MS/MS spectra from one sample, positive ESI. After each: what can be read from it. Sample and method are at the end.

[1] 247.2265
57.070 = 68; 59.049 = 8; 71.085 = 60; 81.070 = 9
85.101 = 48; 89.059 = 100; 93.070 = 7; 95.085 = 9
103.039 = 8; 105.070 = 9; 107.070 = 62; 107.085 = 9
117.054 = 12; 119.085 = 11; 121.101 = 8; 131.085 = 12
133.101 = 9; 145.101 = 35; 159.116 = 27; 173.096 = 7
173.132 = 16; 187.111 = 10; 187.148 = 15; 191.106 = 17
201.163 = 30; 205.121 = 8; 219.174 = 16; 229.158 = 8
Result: Ion C14H31O3+, likely [M+H]+ of C14H30O3; structure open. Eluted at 10.4 min.
Peak formulas, by exact mass: 121.101 C9H13+ (loss of C5H18O3); 107.085 C8H11+ (loss of C6H20O3); 107.070 C4H11O3+ (loss of C10H20); 95.085 C7H11+ (loss of C7H20O3); 93.070 C7H9+ (loss of C7H22O3); 85.101 C6H13+ (loss of C8H18O3); 81.070 C6H9+ (loss of C8H22O3); 71.085 C5H11+ (loss of C9H20O3); 59.049 C3H7O+ (loss of C11H24O2); 57.070 C4H9+ (loss of C10H22O3)
Structure candidates for C14H30O3 [M+H]+, most likely first: 2-(2-decoxyethoxy)ethanol, CCCCCCCCCCOCCOCCO 0.41; not listed 0.59

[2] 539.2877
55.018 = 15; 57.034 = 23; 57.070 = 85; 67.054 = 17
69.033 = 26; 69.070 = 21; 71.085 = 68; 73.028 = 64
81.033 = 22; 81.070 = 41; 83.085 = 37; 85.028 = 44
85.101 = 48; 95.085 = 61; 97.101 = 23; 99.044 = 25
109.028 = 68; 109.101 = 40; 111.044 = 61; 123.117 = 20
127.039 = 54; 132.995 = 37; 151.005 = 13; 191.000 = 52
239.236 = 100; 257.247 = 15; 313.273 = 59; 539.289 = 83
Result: Composition C25H47O10S+; not identified further. Another ion of the same compound would help confirm this. Eluted at 9.9 min.
Peak formulas, by exact mass: 539.289 C25H47O10S+ (precursor); 313.273 C19H37O3+; 257.247 C16H33O2+; 239.236 C16H31O+; 191.000 C6H7O5S+; 151.005 C4H7O4S+; 132.995 C4H5O3S+; 127.039 C6H7O3+; 123.117 C9H15+; 111.044 C6H7O2+; 109.101 C8H13+; 109.028 C6H5O2+; 99.044 C5H7O2+; 97.101 C7H13+; 95.085 C7H11+; 85.101 C6H13+; 85.028 C4H5O2+; 83.085 C6H11+; 81.070 C6H9+; 81.033 C5H5O+; 73.028 C3H5O2+; 71.085 C5H11+; 69.070 C5H9+; 69.033 C4H5O+; 67.054 C5H7+; 57.070 C4H9+; 57.034 C3H5O+; 55.018 C3H3O+

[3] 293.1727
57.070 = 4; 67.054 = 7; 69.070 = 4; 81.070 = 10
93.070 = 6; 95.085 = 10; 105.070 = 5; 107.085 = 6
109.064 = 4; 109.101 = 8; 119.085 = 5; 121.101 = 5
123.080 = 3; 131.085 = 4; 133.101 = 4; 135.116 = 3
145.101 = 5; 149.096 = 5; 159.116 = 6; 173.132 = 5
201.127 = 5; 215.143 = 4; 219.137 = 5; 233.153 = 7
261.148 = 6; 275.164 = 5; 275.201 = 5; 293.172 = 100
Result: Composition C15H26NaO4+; not identified further. Another ion of the same compound would help confirm this. Eluted at 9.9 min.
Peak formulas, by exact mass: 293.172 C15H26NaO4+ (precursor); 233.153 C15H21O2+ (loss of H5NaO2); 219.137 C14H19O2+ (loss of CH7NaO2); 215.143 C15H19O+ (loss of H7NaO3); 201.127 C14H17O+ (loss of CH9NaO3); 173.132 C13H17+ (loss of C2H9NaO4); 159.116 C12H15+ (loss of C3H11NaO4); 149.096 C10H13O+ (loss of C5H13NaO3); 145.101 C11H13+ (loss of C4H13NaO4); 135.116 C10H15+ (loss of C5H11NaO4); 133.101 C10H13+ (loss of C5H13NaO4); 131.085 C10H11+ (loss of C5H15NaO4); 123.080 C8H11O+ (loss of C7H15NaO3); 121.101 C9H13+ (loss of C6H13NaO4); 119.085 C9H11+ (loss of C6H15NaO4); 109.101 C8H13+ (loss of C7H13NaO4); 109.064 C7H9O+ (loss of C8H17NaO3); 107.085 C8H11+ (loss of C7H15NaO4); 105.070 C8H9+ (loss of C7H17NaO4); 95.085 C7H11+ (loss of C8H15NaO4); 93.070 C7H9+; 81.070 C6H9+; 69.070 C5H9+; 67.054 C5H7+; 57.070 C4H9+

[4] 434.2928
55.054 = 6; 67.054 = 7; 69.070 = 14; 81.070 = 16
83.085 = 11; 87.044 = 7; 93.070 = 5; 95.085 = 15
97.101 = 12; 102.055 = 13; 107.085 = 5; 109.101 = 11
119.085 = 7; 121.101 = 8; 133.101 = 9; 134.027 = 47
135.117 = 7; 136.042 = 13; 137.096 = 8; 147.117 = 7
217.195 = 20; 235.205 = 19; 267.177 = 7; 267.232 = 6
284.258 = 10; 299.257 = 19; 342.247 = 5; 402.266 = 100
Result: Ion C22H44NO5S+, likely [M+H]+ of C22H43NO5S; structure open. Eluted at 9.5 min.
Peak formulas, by exact mass: 402.266 C21H40NO4S+ (loss of CH4O); 299.257 C18H35O3+ (loss of C4H9NO2S); 284.258 C17H34NO2+ (loss of C5H10O3S); 267.232 C17H31O2+ (loss of C5H13NO3S); 235.205 C16H27O+ (loss of C6H17NO4S); 217.195 C16H25+; 147.117 C11H15+; 137.096 C9H13O+; 136.042 C4H10NO2S+; 135.117 C10H15+; 134.027 C4H8NO2S+; 133.101 C10H13+; 121.101 C9H13+; 119.085 C9H11+; 109.101 C8H13+; 107.085 C8H11+; 102.055 C4H8NO2+; 97.101 C7H13+; 95.085 C7H11+; 93.070 C7H9+; 87.044 C4H7O2+; 83.085 C6H11+; 81.070 C6H9+; 69.070 C5H9+; 67.054 C5H7+; 55.054 C4H7+

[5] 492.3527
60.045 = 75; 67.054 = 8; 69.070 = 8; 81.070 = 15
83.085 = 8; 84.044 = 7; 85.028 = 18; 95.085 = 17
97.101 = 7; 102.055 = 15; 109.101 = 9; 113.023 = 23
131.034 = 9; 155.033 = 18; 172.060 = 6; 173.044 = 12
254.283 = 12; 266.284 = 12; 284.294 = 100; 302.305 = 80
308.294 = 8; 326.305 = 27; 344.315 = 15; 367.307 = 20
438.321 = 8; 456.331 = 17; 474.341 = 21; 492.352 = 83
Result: Ion C25H50NO8+, likely [M+H]+ of C25H49NO8; structure open. Eluted at 9.5 min.
Peak formulas, by exact mass: 492.352 C25H50NO8+ (precursor); 474.341 C25H48NO7+ (loss of H2O); 456.331 C25H46NO6+ (loss of 2 H2O); 438.321 C25H44NO5+ (loss of 3 H2O); 344.315 C20H42NO3+ (loss of C5H8O5); 326.305 C20H40NO2+ (loss of C5H10O6); 308.294 C20H38NO+ (loss of C5H12O7); 302.305 C18H40NO2+ (loss of C7H10O6); 284.294 C18H38NO+; 266.284 C18H36N+; 254.283 C17H36N+; 173.044 C7H9O5+; 172.060 C7H10NO4+; 155.033 C7H7O4+; 131.034 C5H7O4+; 113.023 C5H5O3+; 109.101 C8H13+; 102.055 C4H8NO2+; 97.101 C7H13+; 95.085 C7H11+; 85.028 C4H5O2+; 84.044 C4H6NO+; 83.085 C6H11+; 81.070 C6H9+; 69.070 C5H9+; 67.054 C5H7+; 60.045 C2H6NO+

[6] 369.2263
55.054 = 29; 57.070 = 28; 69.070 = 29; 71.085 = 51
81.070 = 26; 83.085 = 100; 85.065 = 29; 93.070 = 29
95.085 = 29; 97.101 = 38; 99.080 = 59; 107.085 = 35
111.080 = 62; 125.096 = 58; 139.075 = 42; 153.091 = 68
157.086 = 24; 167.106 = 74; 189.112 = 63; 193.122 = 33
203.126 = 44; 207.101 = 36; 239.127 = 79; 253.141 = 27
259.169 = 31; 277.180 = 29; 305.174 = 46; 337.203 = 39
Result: Composition C20H33O6+; not identified further. Eluted at 10.2 min.
Peak formulas, by exact mass: 305.174 C18H25O4+ (loss of C2H8O2); 277.180 C17H25O3+ (loss of C3H8O3); 259.169 C17H23O2+ (loss of C3H10O4); 239.127 C13H19O4+ (loss of C7H14O2); 207.101 C12H15O3+ (loss of C8H18O3); 203.126 C10H19O4+ (loss of C10H14O2); 193.122 C12H17O2+ (loss of C8H16O4); 189.112 C9H17O4+ (loss of C11H16O2); 167.106 C10H15O2+; 157.086 C8H13O3+; 153.091 C9H13O2+; 139.075 C8H11O2+; 125.096 C8H13O+; 111.080 C7H11O+; 107.085 C8H11+; 99.080 C6H11O+; 97.101 C7H13+; 95.085 C7H11+; 93.070 C7H9+; 85.065 C5H9O+; 83.085 C6H11+; 81.070 C6H9+; 71.085 C5H11+; 69.070 C5H9+; 57.070 C4H9+; 55.054 C4H7+

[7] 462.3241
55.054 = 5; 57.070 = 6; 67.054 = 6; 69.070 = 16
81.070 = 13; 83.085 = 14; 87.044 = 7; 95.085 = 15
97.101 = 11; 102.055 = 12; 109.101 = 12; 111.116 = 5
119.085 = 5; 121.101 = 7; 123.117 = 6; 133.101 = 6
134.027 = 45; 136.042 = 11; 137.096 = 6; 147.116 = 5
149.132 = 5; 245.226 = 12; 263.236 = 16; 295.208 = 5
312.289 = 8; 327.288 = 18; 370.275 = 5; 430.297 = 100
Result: Composition C24H48NO5S+; not identified further. Eluted at 10.1 min.
Peak formulas, by exact mass: 430.297 C23H44NO4S+ (loss of CH4O); 370.275 C21H40NO2S+ (loss of C3H8O3); 327.288 C20H39O3+ (loss of C4H9NO2S); 312.289 C19H38NO2+ (loss of C5H10O3S); 263.236 C18H31O+ (loss of C6H17NO4S); 245.226 C18H29+; 149.132 C11H17+; 147.116 C11H15+; 137.096 C9H13O+; 136.042 C4H10NO2S+; 134.027 C4H8NO2S+; 133.101 C10H13+; 123.117 C9H15+; 121.101 C9H13+; 119.085 C9H11+; 111.116 C8H15+; 109.101 C8H13+; 102.055 C4H8NO2+; 97.101 C7H13+; 95.085 C7H11+; 87.044 C4H7O2+; 83.085 C6H11+; 81.070 C6H9+; 69.070 C5H9+; 67.054 C5H7+; 57.070 C4H9+; 55.054 C4H7+

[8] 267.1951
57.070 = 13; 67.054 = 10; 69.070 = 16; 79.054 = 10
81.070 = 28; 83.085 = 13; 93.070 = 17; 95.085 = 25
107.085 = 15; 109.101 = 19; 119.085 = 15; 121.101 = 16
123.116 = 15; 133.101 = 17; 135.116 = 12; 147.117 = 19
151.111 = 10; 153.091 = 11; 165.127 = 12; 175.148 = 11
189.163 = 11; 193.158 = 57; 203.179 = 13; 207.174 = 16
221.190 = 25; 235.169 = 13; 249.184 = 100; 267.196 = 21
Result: Level 3: related to the [M+H]+ ion of b-Caryophyllene oxide, C=C1CCC2OC2(C)CCC2C1CC2(C)C, with +CH2O2 (+46.0055 Da). 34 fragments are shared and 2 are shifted. Ion C16H27O3+, neutral C16H26O3. The formula is firmer than the structure. Eluted at 10.4 min.
Peak formulas, by exact mass: 267.196 C16H27O3+ (precursor); 249.184 C16H25O2+ (loss of H2O); 221.190 C15H25O+ (loss of CH2O2); 203.179 C15H23+ (loss of CH2O2 + H2O); 175.148 C13H19+ (loss of C3H8O3); 165.127 C11H17O+ (loss of C5H10O2); 153.091 C9H13O2+ (loss of C7H14O); 151.111 C10H15O+ (loss of C6H12O2); 147.117 C11H15+ (loss of C5H12O3); 135.116 C10H15+ (loss of C6H12O3); 133.101 C10H13+ (loss of C6H14O3); 123.116 C9H15+ (loss of C7H12O3); 121.101 C9H13+ (loss of C7H14O3); 119.085 C9H11+ (loss of C7H16O3); 109.101 C8H13+ (loss of C8H14O3); 107.085 C8H11+ (loss of C8H16O3); 95.085 C7H11+ (loss of C9H16O3); 93.070 C7H9+ (loss of C9H18O3); 83.085 C6H11+ (loss of C10H16O3); 81.070 C6H9+ (loss of C10H18O3); 79.054 C6H7+ (loss of C10H20O3); 69.070 C5H9+ (loss of C11H18O3); 67.054 C5H7+; 57.070 C4H9+

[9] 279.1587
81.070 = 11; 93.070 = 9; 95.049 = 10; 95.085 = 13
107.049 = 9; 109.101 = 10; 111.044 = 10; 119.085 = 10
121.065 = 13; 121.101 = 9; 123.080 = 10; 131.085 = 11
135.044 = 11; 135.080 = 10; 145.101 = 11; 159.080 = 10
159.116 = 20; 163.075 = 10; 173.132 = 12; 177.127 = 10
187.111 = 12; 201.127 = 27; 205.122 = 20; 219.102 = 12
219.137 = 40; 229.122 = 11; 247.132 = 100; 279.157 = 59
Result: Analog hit: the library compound | CC(C(=O)O)=C1CCC2(C)CCC(=O)C(C)C2C1=O | [M+H]+ | delta +14.0157 | +CH2. 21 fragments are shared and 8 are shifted. That gives C16H22O4 ([M+H]+). The formula is firmer than the structure. Eluted at 9.2 min.
Peak formulas, by exact mass: 279.157 C16H23O4+ (precursor); 247.132 C15H19O3+ (loss of CH4O); 229.122 C15H17O2+ (loss of CH6O2); 219.137 C14H19O2+ (loss of C2H4O2); 205.122 C13H17O2+ (loss of C3H6O2); 201.127 C14H17O+ (loss of C2H6O3); 187.111 C13H15O+ (loss of C3H8O3); 177.127 C12H17O+ (loss of C4H6O3); 173.132 C13H17+ (loss of C3H6O4); 159.116 C12H15+ (loss of C4H8O4); 159.080 C11H11O+ (loss of C5H12O3); 145.101 C11H13+ (loss of C5H10O4); 135.080 C9H11O+ (loss of C7H12O3); 131.085 C10H11+ (loss of C6H12O4); 123.080 C8H11O+ (loss of C8H12O3); 121.101 C9H13+ (loss of C7H10O4); 121.065 C8H9O+ (loss of C8H14O3); 119.085 C9H11+ (loss of C7H12O4); 109.101 C8H13+ (loss of C8H10O4); 95.085 C7H11+ (loss of C9H12O4); 93.070 C7H9+ (loss of C9H14O4); 81.070 C6H9+ (loss of C10H14O4)

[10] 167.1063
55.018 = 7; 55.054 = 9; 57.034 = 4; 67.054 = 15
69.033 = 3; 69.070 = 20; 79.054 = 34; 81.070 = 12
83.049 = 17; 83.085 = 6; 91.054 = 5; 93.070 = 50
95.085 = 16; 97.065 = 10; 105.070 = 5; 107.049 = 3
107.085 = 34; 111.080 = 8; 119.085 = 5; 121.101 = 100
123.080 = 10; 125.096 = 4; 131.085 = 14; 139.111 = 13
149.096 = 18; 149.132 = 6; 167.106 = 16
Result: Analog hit: FA 9:2 | [M+H]+ | delta +12.0000 | +C. 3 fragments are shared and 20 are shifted. That gives C10H14O2 ([M+H]+). The link is tentative. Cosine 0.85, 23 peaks. Eluted at 9.8 min.
Peak formulas, by exact mass: 167.106 C10H15O2+ (precursor); 149.096 C10H13O+ (loss of H2O); 131.085 C10H11+ (loss of 2 H2O); 123.080 C8H11O+ (loss of C2H4O); 121.101 C9H13+ (loss of CH2O2); 119.085 C9H11+ (loss of CH4O2); 111.080 C7H11O+ (loss of C3H4O); 107.085 C8H11+ (loss of C2H4O2); 107.049 C7H7O+ (loss of C3H8O); 105.070 C8H9+ (loss of C2H6O2); 97.065 C6H9O+ (loss of C4H6O); 95.085 C7H11+ (loss of C3H4O2); 93.070 C7H9+ (loss of C3H6O2); 91.054 C7H7+ (loss of C3H8O2); 83.085 C6H11+ (loss of C4H4O2); 83.049 C5H7O+ (loss of C5H8O); 81.070 C6H9+ (loss of C4H6O2); 79.054 C6H7+ (loss of C4H8O2); 69.070 C5H9+ (loss of C5H6O2); 69.033 C4H5O+ (loss of C6H10O); 67.054 C5H7+ (loss of C5H8O2); 57.034 C3H5O+ (loss of C7H10O); 55.054 C4H7+ (loss of C6H8O2)

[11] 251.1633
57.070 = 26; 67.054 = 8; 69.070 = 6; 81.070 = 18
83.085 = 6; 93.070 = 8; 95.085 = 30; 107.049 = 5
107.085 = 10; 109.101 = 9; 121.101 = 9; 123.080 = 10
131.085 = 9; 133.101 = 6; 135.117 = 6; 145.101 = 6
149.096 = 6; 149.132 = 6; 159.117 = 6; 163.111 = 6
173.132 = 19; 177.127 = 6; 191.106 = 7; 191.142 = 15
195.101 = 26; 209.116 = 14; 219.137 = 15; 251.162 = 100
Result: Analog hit: 2-Methyl-6-methylidene-9-propan-2-yl-11-oxatricyclo[6.2.1.01,5]undecan-8-ol | C=C1CC2(O)OC3(CC2C(C)C)C(C)CCC13 | [M+H-H2O]+ | delta +31.9898 | +O2. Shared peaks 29, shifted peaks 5. Ion formula C15H23O3+. Treat the relationship as a lead only. Eluted at 9.6 min.
Peak formulas, by exact mass: 251.162 C15H23O3+ (precursor); 209.116 C12H17O3+ (loss of C3H6); 195.101 C11H15O3+ (loss of C4H8); 191.142 C13H19O+ (loss of C2H4O2); 191.106 C12H15O2+ (loss of C3H8O); 177.127 C12H17O+ (loss of C3H6O2); 173.132 C13H17+ (loss of C2H6O3); 163.111 C11H15O+ (loss of C4H8O2); 159.117 C12H15+ (loss of C3H8O3); 149.132 C11H17+ (loss of C4H6O3); 149.096 C10H13O+ (loss of C5H10O2); 145.101 C11H13+ (loss of C4H10O3); 135.117 C10H15+ (loss of C5H8O3); 133.101 C10H13+ (loss of C5H10O3); 131.085 C10H11+ (loss of C5H12O3); 123.080 C8H11O+ (loss of C7H12O2); 121.101 C9H13+ (loss of C6H10O3); 109.101 C8H13+ (loss of C7H10O3); 107.085 C8H11+ (loss of C7H12O3); 95.085 C7H11+ (loss of C8H12O3); 93.070 C7H9+ (loss of C8H14O3); 83.085 C6H11+ (loss of C9H12O3); 81.070 C6H9+ (loss of C9H14O3); 69.070 C5H9+ (loss of C10H14O3); 67.054 C5H7+ (loss of C10H16O3); 57.070 C4H9+ (loss of C11H14O3)

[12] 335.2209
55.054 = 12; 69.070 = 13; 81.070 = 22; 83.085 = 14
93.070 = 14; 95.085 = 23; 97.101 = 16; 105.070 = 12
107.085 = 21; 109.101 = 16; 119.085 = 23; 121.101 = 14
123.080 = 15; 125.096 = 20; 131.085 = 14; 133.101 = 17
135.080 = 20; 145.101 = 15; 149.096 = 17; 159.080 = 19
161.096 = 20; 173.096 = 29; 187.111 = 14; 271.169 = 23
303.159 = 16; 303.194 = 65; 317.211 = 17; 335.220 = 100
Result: Composition C20H31O4+; not identified further. Eluted at 10.2 min.
Peak formulas, by exact mass: 335.220 C20H31O4+ (precursor); 317.211 C20H29O3+ (loss of H2O); 303.194 C19H27O3+ (loss of CH4O); 271.169 C18H23O2+ (loss of C2H8O2); 187.111 C13H15O+ (loss of C7H16O3); 173.096 C12H13O+ (loss of C8H18O3); 161.096 C11H13O+ (loss of C9H18O3); 159.080 C11H11O+ (loss of C9H20O3); 149.096 C10H13O+ (loss of C10H18O3); 145.101 C11H13+ (loss of C9H18O4); 135.080 C9H11O+; 133.101 C10H13+; 131.085 C10H11+; 125.096 C8H13O+; 123.080 C8H11O+; 121.101 C9H13+; 119.085 C9H11+; 109.101 C8H13+; 107.085 C8H11+; 105.070 C8H9+; 97.101 C7H13+; 95.085 C7H11+; 93.070 C7H9+; 83.085 C6H11+; 81.070 C6H9+; 69.070 C5H9+; 55.054 C4H7+

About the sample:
Source given for the study: environmental samples
Study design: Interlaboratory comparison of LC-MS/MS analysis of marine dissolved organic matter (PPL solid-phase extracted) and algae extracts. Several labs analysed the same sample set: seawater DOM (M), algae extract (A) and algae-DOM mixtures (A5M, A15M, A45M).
Sample metadata: extract: PPL solid-phase extraction; material: algae extract 45% in marine DOM; method: laboratory 16
Title: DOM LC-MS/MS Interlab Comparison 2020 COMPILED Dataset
